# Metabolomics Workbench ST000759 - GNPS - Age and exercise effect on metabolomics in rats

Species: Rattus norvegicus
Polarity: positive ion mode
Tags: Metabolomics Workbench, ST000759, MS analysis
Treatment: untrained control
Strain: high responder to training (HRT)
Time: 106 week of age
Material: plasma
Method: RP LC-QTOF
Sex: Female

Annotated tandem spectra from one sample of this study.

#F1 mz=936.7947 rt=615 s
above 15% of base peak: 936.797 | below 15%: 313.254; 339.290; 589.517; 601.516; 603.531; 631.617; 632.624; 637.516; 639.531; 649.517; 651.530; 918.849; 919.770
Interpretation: [M+NH4]+ of TG 57:7, C60H102O6 (rule-based lipid annotation). Sum composition; the individual chains are not resolved.
Peak assignments: 936.797 C60H106NO6+ precursor; 649.517 C43H69O4+; 637.516 C42H69O4+; 632.624 C46H80+•; 631.617 C46H79+; 589.517 C38H69O4+; 339.290 C21H39O3+; 313.254 C22H33O+

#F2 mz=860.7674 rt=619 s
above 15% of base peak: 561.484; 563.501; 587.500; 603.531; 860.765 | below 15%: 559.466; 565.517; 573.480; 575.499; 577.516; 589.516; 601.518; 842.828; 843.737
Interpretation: Formula only (level 4): ion C54H102NO6+; adduct uncertain.
Peak assignments: 860.765 C54H102NO6+ precursor; 601.518 C39H69O4+; 565.517 C36H69O4+; 563.501 C36H67O4+

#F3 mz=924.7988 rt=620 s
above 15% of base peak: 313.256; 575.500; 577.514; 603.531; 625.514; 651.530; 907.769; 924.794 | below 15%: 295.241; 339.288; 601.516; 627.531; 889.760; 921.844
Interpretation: Formula only (level 4): ion C59H106NO6+; adduct uncertain.
Peak assignments: 924.794 C59H106NO6+ precursor; 889.760 C59H101O5+; 601.516 C39H69O4+; 295.241 C22H31+
